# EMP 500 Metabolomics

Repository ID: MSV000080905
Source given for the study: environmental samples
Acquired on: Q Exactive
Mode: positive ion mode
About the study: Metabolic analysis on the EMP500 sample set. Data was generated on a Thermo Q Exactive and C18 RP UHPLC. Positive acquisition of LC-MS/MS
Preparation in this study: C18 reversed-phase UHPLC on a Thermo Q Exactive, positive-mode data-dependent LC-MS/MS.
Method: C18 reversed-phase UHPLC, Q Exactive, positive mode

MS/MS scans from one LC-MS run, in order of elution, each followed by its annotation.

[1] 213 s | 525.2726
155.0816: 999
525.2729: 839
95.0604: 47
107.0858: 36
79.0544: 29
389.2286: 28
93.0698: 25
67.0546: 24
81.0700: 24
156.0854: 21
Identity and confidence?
Not annotated.

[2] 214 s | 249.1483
137.0598: 999 C8H9O2+
107.0856: 137 C8H11+
81.0701: 122 C6H9+
111.0441: 101 C6H7O2+
109.0649: 65 C7H9O+
249.1483: 65 precursor
185.1326: 63 C14H17+ loss of CH2O2 + H2O
203.1432: 62 C14H19O+ loss of CH2O2
79.0544: 59 C6H7+
213.1273: 46 C15H17O+ loss of 2 H2O
What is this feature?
The ion is C15H21O3+. Confidence 1.00.

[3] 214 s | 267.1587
137.0598: 999 C8H9O2+
249.1484: 294 C15H21O3+ loss of H2O
267.1589: 282 precursor
107.0855: 136 C8H11+
111.0441: 114 C6H7O2+
203.1432: 101 C14H19O+ loss of CH2O2 + H2O
185.1327: 77 C14H17+ loss of CH6O4
213.1274: 77 C15H17O+ loss of 3 H2O
81.0700: 68 C6H9+
175.1482: 63 C13H19+ loss of C2H4O4
Best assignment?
The ion is C15H23O4+. Confidence 1.00.

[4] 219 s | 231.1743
231.1745: 999 precursor
213.1640: 291 C16H21+ loss of H2O
147.0806: 219 C10H11O+ loss of C6H12
147.1169: 150 C11H15+ loss of C5H8O
133.1011: 101 C10H13+ loss of C6H10O
105.0701: 98 C8H9+
171.1169: 95 C13H15+ loss of C3H8O
187.1484: 75 C14H19+ loss of C2H4O
157.1015: 70 C12H13+ loss of C4H10O
119.0856: 67 C9H11+
Best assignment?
The ion is C16H23O+. Confidence 1.00.

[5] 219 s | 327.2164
73.0651: 999 C4H9O+
81.0701: 153 C6H9+
277.1795: 144 C17H25O3+ loss of CH6O2
109.1013: 132 C8H13+
249.1849: 129 C16H25O2+ loss of C2H6O3
95.0856: 124 C7H11+
137.0962: 124 C9H13O+
71.0495: 111 C4H7O+
121.1012: 110 C9H13+
67.0546: 103 C5H7+
Best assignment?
The ion is C18H31O5+. Confidence 0.98.

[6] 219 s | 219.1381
219.1384: 999 precursor
159.1170: 854 C12H15+ loss of C2H4O2
201.1274: 655 C14H17O+ loss of H2O
183.1170: 543 C14H15+ loss of 2 H2O
91.0542: 499 C7H7+
117.0699: 449 C9H9+
131.0856: 417 C10H11+ loss of C4H8O2
157.1013: 396 C12H13+ loss of C2H6O2
173.1328: 369 C13H17+ loss of CH2O2
141.0698: 352 C11H9+ loss of C3H10O2
What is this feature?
The ion is C14H19O2+. Confidence 1.00.

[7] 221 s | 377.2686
285.2210: 999 C20H29O+ loss of C3H8O3
267.2108: 419 C20H27+
169.1013: 376 C13H13+
129.0699: 295 C10H9+
131.0857: 289 C10H11+
183.1171: 267 C14H15+
145.1013: 248 C11H13+
377.2702: 238 precursor
201.1274: 211 C14H17O+
141.0700: 184 C11H9+
Annotation?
The ion is C23H37O4+. Confidence 0.99.

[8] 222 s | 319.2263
301.2157: 999 C20H29O2+ loss of H2O
71.0859: 938 C5H11+
205.1225: 893 C13H17O2+
145.1014: 828 C11H13+
187.1120: 699 C13H15O+
169.1014: 678 C13H13+
99.0805: 654 C6H11O+
93.0700: 602 C7H9+
131.0858: 520 C10H11+
117.0699: 472 C9H9+
What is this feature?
The ion is C20H31O3+. Confidence 1.00.

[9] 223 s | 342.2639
293.2107: 999 C18H29O3+ loss of CH7NO
125.0962: 789 C8H13O+
97.1012: 624 C7H13+
137.0962: 581 C9H13O+
189.1122: 575 C9H17O4+
279.1952: 519 C17H27O3+ loss of C2H9NO
83.0856: 355 C6H11+
81.0700: 282 C6H9+
153.0911: 281 C9H13O2+
163.1118: 268 C11H15O+
What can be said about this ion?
Ion C19H36NO4+, likely [M+NH4]+ of C19H32O4; structure open. Confidence 0.97.

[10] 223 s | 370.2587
81.0700: 999 C6H9+
131.0857: 965 C10H11+
149.0962: 953 C10H13O+
177.0910: 895 C11H13O2+
95.0856: 854 C7H11+
105.0699: 843 C8H9+
81.0337: 802 C5H5O+
107.0856: 798 C8H11+
67.0546: 720 C5H7+
93.0698: 693 C7H9+
Which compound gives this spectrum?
The ion is C20H36NO5+. Confidence 0.99.

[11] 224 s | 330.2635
189.1123: 999 C9H17O4+
125.0962: 699 C8H13O+
277.2159: 513 C18H29O2+ loss of 2 H2O + NH3
97.1013: 497 C7H13+
171.1017: 198 C9H15O3+
81.0701: 176 C6H9+
107.0856: 174 C8H11+
83.0857: 156 C6H11+
67.0546: 140 C5H7+
93.0699: 117 C7H9+
Which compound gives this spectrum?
Ion C18H36NO4+, likely [M+NH4]+ of C18H32O4; structure open. Class: Fatty Acyls. Confidence 0.98.

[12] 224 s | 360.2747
293.2108: 999 C18H29O3+ loss of CH9NO2
125.0962: 475 C8H13O+
189.1122: 454 C9H17O4+
97.1012: 386 C7H13+
83.0857: 229 C6H11+
223.1331: 220
153.0911: 197 C9H13O2+
95.0492: 180 C6H7O+
275.2001: 177 C18H27O2+ loss of CH11NO3
55.0547: 122 C4H7+
Identity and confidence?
Ion C19H38NO5+, likely [M+NH4]+ of C19H34O5; structure open. Class: Fatty Acyls. Confidence 0.96.
